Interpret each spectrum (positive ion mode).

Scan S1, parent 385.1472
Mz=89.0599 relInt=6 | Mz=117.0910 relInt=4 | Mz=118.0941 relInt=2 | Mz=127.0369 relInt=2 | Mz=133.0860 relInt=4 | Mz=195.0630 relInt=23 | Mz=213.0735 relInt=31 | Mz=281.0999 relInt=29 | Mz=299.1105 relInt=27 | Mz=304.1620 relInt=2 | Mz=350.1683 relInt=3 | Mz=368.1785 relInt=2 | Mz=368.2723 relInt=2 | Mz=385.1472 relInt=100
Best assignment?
C16H26NaO9+; most likely C16H26O9 as [M+Na]+. No structure assigned. Retention time: 6.2 min.
Possible structures for C16H26O9 [M+Na]+ (probability): CC(O)CC(=O)OC(C)CC(=O)OC(C)CC(=O)OC(C)CC(=O)O: 0.46 | CCC(O)C(=O)OC(CC)C(=O)OC(CC)C(=O)OC(CC)C(=O)O: 0.04 | none of these: 0.50
Peak formulas, by exact mass: 89.0599 C4H9O2+ | 117.0910 C6H13O2+ | 127.0369 C4H8NaO3+ | 133.0860 C6H13O3+ | 195.0630 C8H12NaO4+ | 213.0735 C8H14NaO5+ | 281.0999 C12H18NaO6+ | 299.1105 C12H20NaO7+ loss of C4H6O2 | 385.1472 C16H26NaO9+ (precursor)

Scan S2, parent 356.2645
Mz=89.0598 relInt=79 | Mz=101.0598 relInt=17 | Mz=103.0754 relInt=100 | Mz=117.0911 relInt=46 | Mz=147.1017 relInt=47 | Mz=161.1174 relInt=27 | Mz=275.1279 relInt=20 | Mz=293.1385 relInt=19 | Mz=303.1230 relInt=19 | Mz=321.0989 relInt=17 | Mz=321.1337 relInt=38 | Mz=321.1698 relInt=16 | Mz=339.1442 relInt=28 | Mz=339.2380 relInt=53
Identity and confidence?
C16H38NO7+; most likely C16H34O7 as [M+NH4]+. No structure assigned. Retention time: 5.1 min.
Peak formulas, by exact mass: 89.0598 C4H9O2+ | 101.0598 C5H9O2+ | 103.0754 C5H11O2+ | 117.0911 C6H13O2+ | 147.1017 C7H15O3+ | 161.1174 C8H17O3+ | 339.2380 C16H35O7+ loss of NH3

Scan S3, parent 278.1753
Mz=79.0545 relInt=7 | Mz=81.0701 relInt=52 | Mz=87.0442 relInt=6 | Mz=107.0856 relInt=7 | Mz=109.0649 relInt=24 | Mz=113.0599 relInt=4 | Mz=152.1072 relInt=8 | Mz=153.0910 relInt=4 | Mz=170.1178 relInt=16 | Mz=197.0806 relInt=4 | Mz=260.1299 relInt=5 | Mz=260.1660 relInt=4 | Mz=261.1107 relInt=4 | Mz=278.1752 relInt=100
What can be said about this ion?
Composition C16H24NO3+; not identified further. Retention time: 6.3 min.
Peak formulas, by exact mass: 79.0545 C6H7+ | 81.0701 C6H9+ | 87.0442 C4H7O2+ | 107.0856 C8H11+ | 109.0649 C7H9O+ | 113.0599 C6H9O2+ | 152.1072 C9H14NO+ | 153.0910 C9H13O2+ | 170.1178 C9H16NO2+ | 278.1752 C16H24NO3+ (precursor)

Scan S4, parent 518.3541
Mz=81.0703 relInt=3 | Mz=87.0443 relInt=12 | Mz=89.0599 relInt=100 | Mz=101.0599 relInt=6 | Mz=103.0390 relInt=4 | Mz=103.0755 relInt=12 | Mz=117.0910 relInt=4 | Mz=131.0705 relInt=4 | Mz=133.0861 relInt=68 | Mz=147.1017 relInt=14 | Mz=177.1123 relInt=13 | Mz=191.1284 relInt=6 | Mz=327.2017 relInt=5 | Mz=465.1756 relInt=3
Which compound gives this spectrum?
C23H52NO11+; most likely C23H48O11 as [M+NH4]+. No structure assigned. Retention time: 5.4 min.
Peak formulas, by exact mass: 87.0443 C4H7O2+ | 89.0599 C4H9O2+ | 101.0599 C5H9O2+ | 103.0390 C4H7O3+ | 103.0755 C5H11O2+ | 131.0705 C6H11O3+ | 133.0861 C6H13O3+ | 147.1017 C7H15O3+ | 177.1123 C8H17O4+ | 191.1284 C9H19O4+ | 327.2017 C14H31O8+

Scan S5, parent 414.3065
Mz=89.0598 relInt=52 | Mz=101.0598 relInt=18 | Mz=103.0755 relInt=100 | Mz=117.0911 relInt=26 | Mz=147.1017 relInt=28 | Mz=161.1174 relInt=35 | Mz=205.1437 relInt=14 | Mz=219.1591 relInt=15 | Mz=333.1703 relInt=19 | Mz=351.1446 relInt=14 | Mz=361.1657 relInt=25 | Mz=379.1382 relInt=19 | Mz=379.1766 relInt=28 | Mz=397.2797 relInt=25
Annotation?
C19H44NO8+; most likely C19H40O8 as [M+NH4]+. No structure assigned. Class: Organooxygen compounds. Retention time: 5.8 min.
Peak formulas, by exact mass: 89.0598 C4H9O2+ | 101.0598 C5H9O2+ | 103.0755 C5H11O2+ | 117.0911 C6H13O2+ | 147.1017 C7H15O3+ | 161.1174 C8H17O3+ | 205.1437 C10H21O4+ | 219.1591 C11H23O4+ | 397.2797 C19H41O8+ loss of NH3

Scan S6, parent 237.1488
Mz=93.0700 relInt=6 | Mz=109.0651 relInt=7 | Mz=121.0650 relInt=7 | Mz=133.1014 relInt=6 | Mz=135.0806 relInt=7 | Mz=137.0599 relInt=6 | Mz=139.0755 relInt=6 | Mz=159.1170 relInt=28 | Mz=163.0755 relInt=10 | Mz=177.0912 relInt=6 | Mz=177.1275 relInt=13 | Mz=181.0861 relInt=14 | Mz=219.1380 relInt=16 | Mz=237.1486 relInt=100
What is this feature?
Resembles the [M+H]+ spectrum of Eremofortin B (C=C(C)C1CC2(C)C(=CC1=O)C1OC1C(O)C2C, m/z 249.1485); the precursor differs by -C. So [M+H]+ of C14H20O3. The formula is firmer than the structure. Retention time: 6.2 min.
Peak formulas, by exact mass: 93.0700 C7H9+ | 109.0651 C7H9O+ | 121.0650 C8H9O+ | 133.1014 C10H13+ | 135.0806 C9H11O+ | 137.0599 C8H9O2+ | 139.0755 C8H11O2+ loss of C6H10O | 159.1170 C12H15+ loss of C2H6O3 | 163.0755 C10H11O2+ loss of C4H10O | 177.0912 C11H13O2+ loss of C3H8O | 177.1275 C12H17O+ loss of C2H4O2 | 181.0861 C10H13O3+ loss of C4H8 | 219.1380 C14H19O2+ loss of H2O | 237.1486 C14H21O3+ (precursor)

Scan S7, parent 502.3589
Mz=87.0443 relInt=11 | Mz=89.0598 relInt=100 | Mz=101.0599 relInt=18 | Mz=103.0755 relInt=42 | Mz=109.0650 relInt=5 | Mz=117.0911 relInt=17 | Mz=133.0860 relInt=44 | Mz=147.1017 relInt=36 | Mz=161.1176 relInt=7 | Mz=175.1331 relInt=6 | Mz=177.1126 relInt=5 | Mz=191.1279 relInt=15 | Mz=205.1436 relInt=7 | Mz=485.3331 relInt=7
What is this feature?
C23H52NO10+; most likely C23H48O10 as [M+NH4]+. No structure assigned. Class: Organooxygen compounds. Retention time: 6.2 min.
Peak formulas, by exact mass: 87.0443 C4H7O2+ | 89.0598 C4H9O2+ | 101.0599 C5H9O2+ | 103.0755 C5H11O2+ | 109.0650 C7H9O+ | 117.0911 C6H13O2+ | 133.0860 C6H13O3+ | 147.1017 C7H15O3+ | 161.1176 C8H17O3+ | 175.1331 C9H19O3+ | 177.1126 C8H17O4+ | 191.1279 C9H19O4+ | 205.1436 C10H21O4+ | 485.3331 C23H49O10+ loss of NH3

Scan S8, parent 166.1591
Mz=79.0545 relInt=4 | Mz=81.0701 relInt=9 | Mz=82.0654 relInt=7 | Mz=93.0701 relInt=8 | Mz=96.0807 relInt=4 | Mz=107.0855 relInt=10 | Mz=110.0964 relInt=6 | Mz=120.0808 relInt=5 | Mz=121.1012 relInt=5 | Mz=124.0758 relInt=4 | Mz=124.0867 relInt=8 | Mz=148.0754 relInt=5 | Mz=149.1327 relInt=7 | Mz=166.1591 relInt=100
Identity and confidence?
Composition C11H20N+; not identified further. Possibly formed in the source. Retention time: 6.7 min.
Peak formulas, by exact mass: 79.0545 C6H7+ loss of C5H13N | 81.0701 C6H9+ loss of C5H11N | 82.0654 C5H8N+ loss of C6H12 | 93.0701 C7H9+ loss of C4H11N | 96.0807 C6H10N+ loss of C5H10 | 107.0855 C8H11+ loss of C3H9N | 110.0964 C7H12N+ loss of C4H8 | 121.1012 C9H13+ loss of C2H7N | 149.1327 C11H17+ loss of NH3 | 166.1591 C11H20N+ (precursor)

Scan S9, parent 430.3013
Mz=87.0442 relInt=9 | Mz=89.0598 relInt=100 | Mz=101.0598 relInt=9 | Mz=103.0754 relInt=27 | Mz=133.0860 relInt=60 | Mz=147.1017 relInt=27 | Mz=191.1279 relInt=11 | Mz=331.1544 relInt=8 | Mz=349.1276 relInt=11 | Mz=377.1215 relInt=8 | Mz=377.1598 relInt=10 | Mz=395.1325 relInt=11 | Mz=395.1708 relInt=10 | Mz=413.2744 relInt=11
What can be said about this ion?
C19H44NO9+; most likely C19H40O9 as [M+NH4]+. No structure assigned. Class: Organooxygen compounds. Retention time: 5.0 min.
Peak formulas, by exact mass: 87.0442 C4H7O2+ | 89.0598 C4H9O2+ | 101.0598 C5H9O2+ | 103.0754 C5H11O2+ | 133.0860 C6H13O3+ | 147.1017 C7H15O3+ | 191.1279 C9H19O4+ | 413.2744 C19H41O9+ loss of NH3

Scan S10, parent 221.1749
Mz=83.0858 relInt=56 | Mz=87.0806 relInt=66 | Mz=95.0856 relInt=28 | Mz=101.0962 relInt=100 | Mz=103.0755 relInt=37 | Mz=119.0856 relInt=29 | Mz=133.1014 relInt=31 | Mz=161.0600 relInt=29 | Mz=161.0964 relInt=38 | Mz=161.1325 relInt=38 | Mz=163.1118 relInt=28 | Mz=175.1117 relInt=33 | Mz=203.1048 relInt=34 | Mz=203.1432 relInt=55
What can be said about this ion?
C11H25O4+; most likely C11H24O4 as [M+H]+. No structure assigned. Retention time: 6.3 min.
Peak formulas, by exact mass: 83.0858 C6H11+ | 87.0806 C5H11O+ | 95.0856 C7H11+ | 101.0962 C6H13O+ | 103.0755 C5H11O2+ | 119.0856 C9H11+ | 133.1014 C10H13+ loss of CH12O4

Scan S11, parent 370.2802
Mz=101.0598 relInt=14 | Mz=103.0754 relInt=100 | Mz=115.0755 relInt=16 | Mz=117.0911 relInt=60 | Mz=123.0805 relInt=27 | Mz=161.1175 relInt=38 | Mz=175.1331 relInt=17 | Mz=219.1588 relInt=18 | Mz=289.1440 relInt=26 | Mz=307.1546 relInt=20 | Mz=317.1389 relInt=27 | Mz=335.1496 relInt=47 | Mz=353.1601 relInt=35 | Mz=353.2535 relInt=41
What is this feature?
C17H40NO7+; most likely C17H36O7 as [M+NH4]+. No structure assigned. Retention time: 5.7 min.
Peak formulas, by exact mass: 101.0598 C5H9O2+ | 103.0754 C5H11O2+ | 115.0755 C6H11O2+ | 117.0911 C6H13O2+ | 123.0805 C8H11O+ | 161.1175 C8H17O3+ | 175.1331 C9H19O3+ | 353.2535 C17H37O7+ loss of NH3

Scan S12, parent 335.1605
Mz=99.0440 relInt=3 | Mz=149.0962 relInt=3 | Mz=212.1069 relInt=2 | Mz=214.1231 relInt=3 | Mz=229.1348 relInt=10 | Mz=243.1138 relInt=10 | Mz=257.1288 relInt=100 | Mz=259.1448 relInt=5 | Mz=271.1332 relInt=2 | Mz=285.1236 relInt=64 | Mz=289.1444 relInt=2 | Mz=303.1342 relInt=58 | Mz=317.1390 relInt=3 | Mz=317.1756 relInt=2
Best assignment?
C17H23N2O5+; most likely C17H22N2O5 as [M+H]+. No structure assigned. Retention time: 6.0 min.
Peak formulas, by exact mass: 243.1138 C14H15N2O2+ loss of C3H8O3 | 257.1288 C15H17N2O2+ loss of C2H6O3 | 259.1448 C15H19N2O2+ loss of C2H4O3 | 285.1236 C16H17N2O3+ loss of CH6O2 | 303.1342 C16H19N2O4+ loss of CH4O

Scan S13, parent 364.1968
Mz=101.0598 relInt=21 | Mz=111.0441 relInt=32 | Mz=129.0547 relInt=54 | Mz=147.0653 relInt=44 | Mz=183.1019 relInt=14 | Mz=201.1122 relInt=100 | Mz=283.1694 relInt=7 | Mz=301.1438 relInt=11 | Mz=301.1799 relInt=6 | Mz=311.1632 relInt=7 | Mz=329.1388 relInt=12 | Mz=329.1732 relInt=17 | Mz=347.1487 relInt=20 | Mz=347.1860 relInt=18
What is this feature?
C16H30NO8+; most likely C16H26O8 as [M+NH4]+. No structure assigned. Retention time: 6.7 min.
Possible structures for C16H26O8 [M+NH4]+ (probability): 6-[4-(5-carboxypentanoyloxy)butoxy]-6-oxohexanoic acid, O=C(O)CCCCC(=O)OCCCCOC(=O)CCCCC(=O)O: 0.37 | 6-[3-(5-carboxypentanoyloxy)butoxy]-6-oxohexanoic acid, CC(CCOC(=O)CCCCC(=O)O)OC(=O)CCCCC(=O)O: 0.10 | none of these: 0.53
Peak formulas, by exact mass: 101.0598 C5H9O2+ | 111.0441 C6H7O2+ | 129.0547 C6H9O3+ | 147.0653 C6H11O4+ | 183.1019 C10H15O3+ | 201.1122 C10H17O4+

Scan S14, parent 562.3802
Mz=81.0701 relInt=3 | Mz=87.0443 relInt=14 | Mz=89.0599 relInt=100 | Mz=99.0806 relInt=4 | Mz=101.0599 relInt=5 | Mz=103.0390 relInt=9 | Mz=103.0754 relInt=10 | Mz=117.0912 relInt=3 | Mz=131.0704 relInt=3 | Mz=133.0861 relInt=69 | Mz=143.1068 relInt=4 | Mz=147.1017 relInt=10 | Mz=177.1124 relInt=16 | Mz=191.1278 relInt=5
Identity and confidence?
C25H56NO12+; most likely C25H52O12 as [M+NH4]+. No structure assigned. Class: Organooxygen compounds. Retention time: 5.5 min.
Possible structures for C25H52O12 [M+NH4]+ (probability): CC(C)OCCOCCOCCOCCOCCOCCOCCOCCOCCOCCOCCO: 0.06 | CCOCCOCCOCCOCCOCCOCCOCCOCCOCCOCCOCCOC: 0.05 | CC(COCCOCCOCCOCCOCCO)OCC(C)OCC(C)OCCOCCOCCO (in silico): 0.04 | none of these: 0.85
Peak formulas, by exact mass: 87.0443 C4H7O2+ | 89.0599 C4H9O2+ | 99.0806 C6H11O+ | 101.0599 C5H9O2+ | 103.0390 C4H7O3+ | 103.0754 C5H11O2+ | 133.0861 C6H13O3+ | 147.1017 C7H15O3+ | 177.1124 C8H17O4+ | 191.1278 C9H19O4+

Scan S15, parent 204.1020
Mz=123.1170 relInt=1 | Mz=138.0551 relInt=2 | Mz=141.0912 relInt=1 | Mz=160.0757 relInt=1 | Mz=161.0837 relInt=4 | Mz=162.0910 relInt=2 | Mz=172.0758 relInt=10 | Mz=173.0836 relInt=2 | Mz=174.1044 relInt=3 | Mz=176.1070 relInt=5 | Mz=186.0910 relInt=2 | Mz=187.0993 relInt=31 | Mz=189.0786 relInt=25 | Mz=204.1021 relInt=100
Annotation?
Composition C12H14NO2+; not identified further. Retention time: 6.5 min.
Peak formulas, by exact mass: 138.0551 C7H8NO2+ loss of C5H6 | 161.0837 C10H11NO+• | 162.0910 C10H12NO+ loss of C2H2O | 172.0758 C11H10NO+ loss of CH4O | 176.1070 C11H14NO+ loss of CO | 186.0910 C12H12NO+ loss of H2O | 187.0993 C12H13NO+• | 189.0786 C11H11NO2+• | 204.1021 C12H14NO2+ (precursor)

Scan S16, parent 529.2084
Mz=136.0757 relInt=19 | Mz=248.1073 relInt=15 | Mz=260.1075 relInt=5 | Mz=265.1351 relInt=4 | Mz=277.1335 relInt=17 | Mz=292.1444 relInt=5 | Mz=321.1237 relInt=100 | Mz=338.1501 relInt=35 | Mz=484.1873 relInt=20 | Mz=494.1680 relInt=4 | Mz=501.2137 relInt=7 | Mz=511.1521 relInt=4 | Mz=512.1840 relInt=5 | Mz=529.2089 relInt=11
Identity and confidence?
C29H29N4O6+; most likely C29H28N4O6 as [M+H]+. No structure assigned. Class: Carboxylic acids and derivatives. Retention time: 5.0 min.
Possible structures for C29H28N4O6 [M+H]+ (probability): NC1Cc2ccc(O)c(c2)-c2ccc3[nH]cc(c3c2)CC(C(=O)O)NC(=O)C(Cc2ccc(O)cc2)NC1=O (in silico): 0.07 | NC1Cc2ccc(O)c(c2)-n2cc(c3ccccc32)CC(C(=O)O)NC(=O)C(Cc2ccc(O)cc2)NC1=O: 0.05 | none of these: 0.88
Peak formulas, by exact mass: 136.0757 C8H10NO+ | 248.1073 C17H14NO+ | 260.1075 C18H14NO+ | 277.1335 C18H17N2O+ | 292.1444 C18H18N3O+ | 321.1237 C19H17N2O3+ | 338.1501 C19H20N3O3+ | 484.1873 C28H26N3O5+ loss of CH3NO | 501.2137 C28H29N4O5+ loss of CO | 512.1840 C29H26N3O6+ loss of NH3 | 529.2089 C29H29N4O6+ (precursor)

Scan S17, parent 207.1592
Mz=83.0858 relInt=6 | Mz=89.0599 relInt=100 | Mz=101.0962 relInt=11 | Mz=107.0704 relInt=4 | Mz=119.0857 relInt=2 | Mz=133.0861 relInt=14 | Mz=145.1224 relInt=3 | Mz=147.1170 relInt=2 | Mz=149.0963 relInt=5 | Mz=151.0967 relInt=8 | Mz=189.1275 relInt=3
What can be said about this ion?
C10H22O4, seen as [M+H]+; assigned to Triethylene glycol monobutyl ether, CCCCOCCOCCOCCO. Class: Organooxygen compounds. Retention time: 5.4 min.
Possible structures for C10H22O4 [M+H]+ (probability): Triethylene glycol monobutyl ether, CCCCOCCOCCOCCO: 0.97 | none of these: 0.03
Peak formulas, by exact mass: 83.0858 C6H11+ | 89.0599 C4H9O2+ (piece *CCOCCO) | 101.0962 C6H13O+ (piece *CCOCCCC) | 133.0861 C6H13O3+ (piece *CCOCCOCCO) | 151.0967 C6H15O4+ (piece *OCCOCCOCCO)

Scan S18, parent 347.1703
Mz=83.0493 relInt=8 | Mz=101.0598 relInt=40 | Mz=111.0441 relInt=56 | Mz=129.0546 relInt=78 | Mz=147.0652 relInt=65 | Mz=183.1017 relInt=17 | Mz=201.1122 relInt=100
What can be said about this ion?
Composition C16H27O8+; not identified further. Retention time: 6.6 min.
Peak formulas, by exact mass: 83.0493 C5H7O+ | 101.0598 C5H9O2+ | 111.0441 C6H7O2+ | 129.0546 C6H9O3+ | 147.0652 C6H11O4+ | 183.1017 C10H15O3+ | 201.1122 C10H17O4+

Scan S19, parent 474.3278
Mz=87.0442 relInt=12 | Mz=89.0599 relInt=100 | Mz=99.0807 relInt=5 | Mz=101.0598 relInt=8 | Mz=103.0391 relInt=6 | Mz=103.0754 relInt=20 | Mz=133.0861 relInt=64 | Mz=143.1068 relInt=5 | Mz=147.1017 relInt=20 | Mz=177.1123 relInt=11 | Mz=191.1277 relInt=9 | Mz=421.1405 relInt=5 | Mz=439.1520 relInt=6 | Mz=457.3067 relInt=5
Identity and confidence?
C21H48NO10+; most likely C21H44O10 as [M+NH4]+. No structure assigned. Class: Organooxygen compounds. Retention time: 5.2 min.
Peak formulas, by exact mass: 87.0442 C4H7O2+ | 89.0599 C4H9O2+ | 99.0807 C6H11O+ | 101.0598 C5H9O2+ | 103.0391 C4H7O3+ | 103.0754 C5H11O2+ | 133.0861 C6H13O3+ | 143.1068 C8H15O2+ | 147.1017 C7H15O3+ | 177.1123 C8H17O4+ | 191.1277 C9H19O4+

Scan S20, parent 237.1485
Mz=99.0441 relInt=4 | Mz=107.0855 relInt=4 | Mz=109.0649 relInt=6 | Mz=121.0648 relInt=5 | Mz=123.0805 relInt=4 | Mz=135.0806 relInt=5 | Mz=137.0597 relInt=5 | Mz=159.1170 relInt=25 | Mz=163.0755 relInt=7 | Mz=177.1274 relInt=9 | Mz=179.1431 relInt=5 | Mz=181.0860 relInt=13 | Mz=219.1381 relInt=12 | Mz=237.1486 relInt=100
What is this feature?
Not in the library, but it fragments like Walleminone (C=C1CC(O)C(O)C(C)C(=O)CC2C1CC2(C)C) offset by -16.0313 = -CH4. That gives C14H20O3 ([M+H]+). Treat the relationship as a lead only. Retention time: 6.7 min.
Peak formulas, by exact mass: 107.0855 C8H11+ | 109.0649 C7H9O+ | 121.0648 C8H9O+ | 123.0805 C8H11O+ | 135.0806 C9H11O+ | 137.0597 C8H9O2+ | 159.1170 C12H15+ loss of C2H6O3 | 163.0755 C10H11O2+ loss of C4H10O | 177.1274 C12H17O+ loss of C2H4O2 | 179.1431 C12H19O+ loss of C2H2O2 | 181.0860 C10H13O3+ loss of C4H8 | 219.1381 C14H19O2+ loss of H2O | 237.1486 C14H21O3+ (precursor)

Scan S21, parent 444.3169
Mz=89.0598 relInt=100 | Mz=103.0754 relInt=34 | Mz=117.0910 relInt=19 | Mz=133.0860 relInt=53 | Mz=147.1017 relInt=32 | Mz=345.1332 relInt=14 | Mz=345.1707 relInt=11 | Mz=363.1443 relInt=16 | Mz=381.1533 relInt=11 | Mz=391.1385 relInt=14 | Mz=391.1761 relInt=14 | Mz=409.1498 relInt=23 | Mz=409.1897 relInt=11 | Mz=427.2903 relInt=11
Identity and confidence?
C20H46NO9+; most likely C20H42O9 as [M+NH4]+. No structure assigned. Class: Organooxygen compounds. Retention time: 5.6 min.
Peak formulas, by exact mass: 89.0598 C4H9O2+ | 103.0754 C5H11O2+ | 117.0910 C6H13O2+ | 133.0860 C6H13O3+ | 147.1017 C7H15O3+ | 427.2903 C20H43O9+ loss of NH3

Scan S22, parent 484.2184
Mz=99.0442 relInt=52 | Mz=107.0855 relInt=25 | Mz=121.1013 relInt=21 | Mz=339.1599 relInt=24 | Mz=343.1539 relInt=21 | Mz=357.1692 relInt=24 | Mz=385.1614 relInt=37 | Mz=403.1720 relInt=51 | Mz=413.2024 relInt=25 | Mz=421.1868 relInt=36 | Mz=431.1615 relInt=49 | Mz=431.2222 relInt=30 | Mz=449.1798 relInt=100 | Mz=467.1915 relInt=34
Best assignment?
Composition C23H34NO10+; not identified further. Retention time: 6.2 min.
Peak formulas, by exact mass: 99.0442 C5H7O2+ | 107.0855 C8H11+ | 121.1013 C9H13+ | 339.1599 C21H23O4+ | 343.1539 C20H23O5+ | 357.1692 C21H25O5+ | 421.1868 C22H29O8+ loss of CH5NO2 | 449.1798 C23H29O9+ loss of H2O + NH3 | 467.1915 C23H31O10+ loss of NH3

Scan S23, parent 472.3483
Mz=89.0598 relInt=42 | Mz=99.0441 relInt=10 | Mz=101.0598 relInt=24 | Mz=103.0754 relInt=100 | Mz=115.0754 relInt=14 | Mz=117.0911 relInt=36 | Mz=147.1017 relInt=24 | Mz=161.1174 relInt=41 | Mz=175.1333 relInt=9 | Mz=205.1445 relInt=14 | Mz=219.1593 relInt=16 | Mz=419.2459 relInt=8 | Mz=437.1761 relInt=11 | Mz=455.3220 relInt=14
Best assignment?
C22H50NO9+; most likely C22H46O9 as [M+NH4]+. No structure assigned. Retention time: 6.5 min.
Possible structures for C22H46O9 [M+NH4]+ (probability): OCCCOCCCOCCCOCCCOCCCOCCCOCCOCCO (in silico): 0.09 | CC(CO)OCC(C)OCC(C)OCC(C)OCC(C)OCC(C)OCCOCCO (in silico): 0.03 | none of these: 0.88
Peak formulas, by exact mass: 89.0598 C4H9O2+ | 99.0441 C5H7O2+ | 101.0598 C5H9O2+ | 103.0754 C5H11O2+ | 115.0754 C6H11O2+ | 117.0911 C6H13O2+ | 147.1017 C7H15O3+ | 161.1174 C8H17O3+ | 175.1333 C9H19O3+ | 205.1445 C10H21O4+ | 219.1593 C11H23O4+ | 455.3220 C22H47O9+ loss of NH3

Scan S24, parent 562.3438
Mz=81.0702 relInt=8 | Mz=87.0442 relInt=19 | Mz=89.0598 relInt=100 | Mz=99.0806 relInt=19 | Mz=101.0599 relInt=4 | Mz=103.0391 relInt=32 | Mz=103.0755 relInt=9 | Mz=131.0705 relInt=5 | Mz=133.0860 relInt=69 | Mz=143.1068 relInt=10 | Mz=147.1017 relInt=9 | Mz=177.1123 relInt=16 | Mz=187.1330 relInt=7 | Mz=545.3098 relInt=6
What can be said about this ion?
C24H52NO13+; most likely C24H48O13 as [M+NH4]+. No structure assigned. Retention time: 5.4 min.
Peak formulas, by exact mass: 81.0702 C6H9+ | 87.0442 C4H7O2+ | 89.0598 C4H9O2+ | 99.0806 C6H11O+ | 101.0599 C5H9O2+ | 103.0391 C4H7O3+ | 103.0755 C5H11O2+ | 131.0705 C6H11O3+ | 133.0860 C6H13O3+ | 143.1068 C8H15O2+ | 147.1017 C7H15O3+ | 177.1123 C8H17O4+ | 187.1330 C10H19O3+

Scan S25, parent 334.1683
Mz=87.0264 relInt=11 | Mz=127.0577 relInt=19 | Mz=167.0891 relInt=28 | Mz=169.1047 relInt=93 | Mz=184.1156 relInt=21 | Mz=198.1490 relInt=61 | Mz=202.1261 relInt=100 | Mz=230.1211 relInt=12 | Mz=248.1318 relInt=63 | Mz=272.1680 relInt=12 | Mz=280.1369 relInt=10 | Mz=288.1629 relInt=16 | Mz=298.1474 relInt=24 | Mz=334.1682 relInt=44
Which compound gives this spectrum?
C15H28NO5S+; most likely C15H27NO5S as [M+H]+. No structure assigned. Retention time: 5.6 min.
Peak formulas, by exact mass: 87.0264 C4H7S+ | 127.0577 C7H11S+ | 167.0891 C10H15S+ | 169.1047 C10H17S+ | 184.1156 C10H18NS+ | 198.1490 C11H20NO2+ | 202.1261 C10H20NOS+ | 230.1211 C11H20NO2S+ | 248.1318 C11H22NO3S+ loss of C4H6O2 | 272.1680 C14H26NO2S+ loss of CH2O3 | 280.1369 C15H22NO2S+ loss of 3 H2O | 288.1629 C14H26NO3S+ loss of CH2O2 | 298.1474 C15H24NO3S+ loss of 2 H2O | 334.1682 C15H28NO5S+ (precursor)

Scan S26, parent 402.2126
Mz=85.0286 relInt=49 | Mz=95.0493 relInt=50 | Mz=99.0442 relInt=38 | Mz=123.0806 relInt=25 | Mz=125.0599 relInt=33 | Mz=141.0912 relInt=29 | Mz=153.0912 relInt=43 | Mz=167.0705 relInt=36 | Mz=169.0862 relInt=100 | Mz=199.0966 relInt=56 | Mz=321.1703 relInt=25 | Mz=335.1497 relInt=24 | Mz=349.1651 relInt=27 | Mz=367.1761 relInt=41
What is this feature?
C19H32NO8+; most likely C19H28O8 as [M+NH4]+. No structure assigned. Retention time: 6.1 min.
Peak formulas, by exact mass: 85.0286 C4H5O2+ | 95.0493 C6H7O+ | 99.0442 C5H7O2+ | 123.0806 C8H11O+ | 125.0599 C7H9O2+ | 141.0912 C8H13O2+ | 153.0912 C9H13O2+ | 167.0705 C9H11O3+ | 169.0862 C9H13O3+ | 199.0966 C10H15O4+ | 321.1703 C18H25O5+ loss of CH7NO3 | 335.1497 C18H23O6+ loss of CH9NO2 | 349.1651 C19H25O6+ loss of 2 H2O + NH3 | 367.1761 C19H27O7+ loss of H2O + NH3

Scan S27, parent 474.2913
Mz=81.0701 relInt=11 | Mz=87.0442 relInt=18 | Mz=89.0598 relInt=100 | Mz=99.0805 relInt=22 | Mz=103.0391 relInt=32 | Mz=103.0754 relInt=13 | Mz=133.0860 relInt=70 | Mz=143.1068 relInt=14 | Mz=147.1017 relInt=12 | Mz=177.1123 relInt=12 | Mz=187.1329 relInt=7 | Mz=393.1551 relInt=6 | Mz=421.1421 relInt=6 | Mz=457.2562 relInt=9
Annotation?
C20H44NO11+; most likely C20H40O11 as [M+NH4]+. No structure assigned. Retention time: 5.1 min.
Peak formulas, by exact mass: 81.0701 C6H9+ | 87.0442 C4H7O2+ | 89.0598 C4H9O2+ | 99.0805 C6H11O+ | 103.0391 C4H7O3+ | 103.0754 C5H11O2+ | 133.0860 C6H13O3+ | 143.1068 C8H15O2+ | 147.1017 C7H15O3+ | 177.1123 C8H17O4+ | 187.1329 C10H19O3+

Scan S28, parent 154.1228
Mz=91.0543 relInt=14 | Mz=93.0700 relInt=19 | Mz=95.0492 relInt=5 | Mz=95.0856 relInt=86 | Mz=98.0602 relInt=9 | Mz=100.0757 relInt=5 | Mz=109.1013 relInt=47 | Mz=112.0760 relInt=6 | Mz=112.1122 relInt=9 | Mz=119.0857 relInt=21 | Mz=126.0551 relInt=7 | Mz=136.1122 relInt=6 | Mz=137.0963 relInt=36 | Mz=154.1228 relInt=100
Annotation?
Composition C9H16NO+; not identified further. Retention time: 5.9 min.
Peak formulas, by exact mass: 91.0543 C7H7+ loss of C2H9NO | 93.0700 C7H9+ loss of C2H7NO | 95.0492 C6H7O+ loss of C3H9N | 95.0856 C7H11+ loss of C2H5NO | 98.0602 C5H8NO+ loss of C4H8 | 100.0757 C5H10NO+ loss of C4H6 | 109.1013 C8H13+ loss of CH3NO | 112.0760 C6H10NO+ loss of C3H6 | 112.1122 C7H14N+ loss of C2H2O | 119.0857 C9H11+ loss of H2O + NH3 | 136.1122 C9H14N+ loss of H2O | 137.0963 C9H13O+ loss of NH3 | 154.1228 C9H16NO+ (precursor)

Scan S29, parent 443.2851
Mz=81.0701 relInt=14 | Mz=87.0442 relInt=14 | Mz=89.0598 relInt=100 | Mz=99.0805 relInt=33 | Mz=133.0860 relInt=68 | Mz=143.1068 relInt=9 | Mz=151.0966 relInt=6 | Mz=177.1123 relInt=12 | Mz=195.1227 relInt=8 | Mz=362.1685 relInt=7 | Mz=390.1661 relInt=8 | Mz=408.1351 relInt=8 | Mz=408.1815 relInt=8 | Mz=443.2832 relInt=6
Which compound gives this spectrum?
C20H43O10+; most likely C20H42O10 as [M+H]+. No structure assigned. Retention time: 5.0 min.
Possible structures for C20H42O10 [M+H]+ (probability): CCC(CO)(COCCOCCOCCO)COCCOCCOCCOCCO (in silico): 0.08 | CCC(COCCOCCO)(COCCOCCO)COCCOCCOCCO: 0.07 | CCC(O)COCCOCCOCCOCCOCCOCCOCCOCCO: 0.04 | OCCOCCOCCOCCOCCCCC(O)COCCOCCOCCO (in silico): 0.03 | none of these: 0.78
Peak formulas, by exact mass: 81.0701 C6H9+ | 87.0442 C4H7O2+ | 89.0598 C4H9O2+ | 99.0805 C6H11O+ | 133.0860 C6H13O3+ | 143.1068 C8H15O2+ | 151.0966 C6H15O4+ | 177.1123 C8H17O4+ | 195.1227 C8H19O5+ | 443.2832 C20H43O10+ (precursor)

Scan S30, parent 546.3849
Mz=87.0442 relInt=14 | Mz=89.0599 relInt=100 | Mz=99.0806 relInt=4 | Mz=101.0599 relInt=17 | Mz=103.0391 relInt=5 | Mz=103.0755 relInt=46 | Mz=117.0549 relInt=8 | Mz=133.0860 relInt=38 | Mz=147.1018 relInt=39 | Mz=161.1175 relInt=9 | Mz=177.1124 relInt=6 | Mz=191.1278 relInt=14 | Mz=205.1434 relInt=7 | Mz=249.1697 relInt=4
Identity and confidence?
C25H56NO11+; most likely C25H52O11 as [M+NH4]+. No structure assigned. Class: Organooxygen compounds. Retention time: 6.2 min.
Peak formulas, by exact mass: 87.0442 C4H7O2+ | 89.0599 C4H9O2+ | 99.0806 C6H11O+ | 101.0599 C5H9O2+ | 103.0391 C4H7O3+ | 103.0755 C5H11O2+ | 117.0549 C5H9O3+ | 133.0860 C6H13O3+ | 147.1018 C7H15O3+ | 161.1175 C8H17O3+ | 177.1124 C8H17O4+ | 191.1278 C9H19O4+ | 205.1434 C10H21O4+

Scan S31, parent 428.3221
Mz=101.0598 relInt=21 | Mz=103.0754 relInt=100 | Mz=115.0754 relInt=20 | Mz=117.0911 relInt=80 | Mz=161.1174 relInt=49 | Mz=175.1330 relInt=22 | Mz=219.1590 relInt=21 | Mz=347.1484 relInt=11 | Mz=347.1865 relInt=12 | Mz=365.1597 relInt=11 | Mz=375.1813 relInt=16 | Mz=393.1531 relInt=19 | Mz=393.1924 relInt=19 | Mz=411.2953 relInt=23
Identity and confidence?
C20H46NO8+; most likely C20H42O8 as [M+NH4]+. No structure assigned. Retention time: 6.5 min.
Peak formulas, by exact mass: 101.0598 C5H9O2+ | 103.0754 C5H11O2+ | 115.0754 C6H11O2+ | 117.0911 C6H13O2+ | 161.1174 C8H17O3+ | 175.1330 C9H19O3+ | 219.1590 C11H23O4+ | 411.2953 C20H43O8+ loss of NH3

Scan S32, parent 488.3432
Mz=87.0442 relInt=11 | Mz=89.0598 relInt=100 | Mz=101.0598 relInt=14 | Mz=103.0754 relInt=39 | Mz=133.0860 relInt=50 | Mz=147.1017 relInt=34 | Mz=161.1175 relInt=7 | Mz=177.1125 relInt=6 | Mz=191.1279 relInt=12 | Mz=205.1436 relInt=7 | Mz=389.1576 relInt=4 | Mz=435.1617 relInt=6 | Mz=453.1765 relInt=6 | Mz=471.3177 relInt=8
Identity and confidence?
C22H50NO10+; most likely C22H46O10 as [M+NH4]+. No structure assigned. Class: Organooxygen compounds. Retention time: 5.6 min.
Peak formulas, by exact mass: 87.0442 C4H7O2+ | 89.0598 C4H9O2+ | 101.0598 C5H9O2+ | 103.0754 C5H11O2+ | 133.0860 C6H13O3+ | 147.1017 C7H15O3+ | 161.1175 C8H17O3+ | 177.1125 C8H17O4+ | 191.1279 C9H19O4+ | 205.1436 C10H21O4+ | 471.3177 C22H47O10+ loss of NH3

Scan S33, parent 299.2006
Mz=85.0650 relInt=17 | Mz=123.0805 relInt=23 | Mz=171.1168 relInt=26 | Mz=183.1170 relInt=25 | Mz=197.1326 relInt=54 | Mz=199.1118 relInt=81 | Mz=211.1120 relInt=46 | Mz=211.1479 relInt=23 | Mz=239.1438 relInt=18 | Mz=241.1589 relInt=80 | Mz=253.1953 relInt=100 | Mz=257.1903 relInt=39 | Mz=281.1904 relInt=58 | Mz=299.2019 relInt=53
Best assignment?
Composition C20H27O2+; not identified further. Retention time: 6.7 min.
Peak formulas, by exact mass: 85.0650 C5H9O+ | 123.0805 C8H11O+ | 171.1168 C13H15+ | 183.1170 C14H15+ | 197.1326 C15H17+ | 199.1118 C14H15O+ | 211.1120 C15H15O+ loss of C5H12O | 211.1479 C16H19+ loss of C4H8O2 | 239.1438 C17H19O+ loss of C3H8O | 241.1589 C17H21O+ loss of C3H6O | 253.1953 C19H25+ loss of CH2O2 | 257.1903 C18H25O+ loss of C2H2O | 281.1904 C20H25O+ loss of H2O | 299.2019 C20H27O2+ (precursor)

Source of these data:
Source given for the study: environmental samples
Acquired on: Q Exactive
Study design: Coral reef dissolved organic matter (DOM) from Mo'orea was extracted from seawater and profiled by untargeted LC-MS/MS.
Method: Q Exactive LC-MS/MS, PPL extract
Material: seawater DOM (PPL extract)
Setting: coral reef, Mo'orea
Project: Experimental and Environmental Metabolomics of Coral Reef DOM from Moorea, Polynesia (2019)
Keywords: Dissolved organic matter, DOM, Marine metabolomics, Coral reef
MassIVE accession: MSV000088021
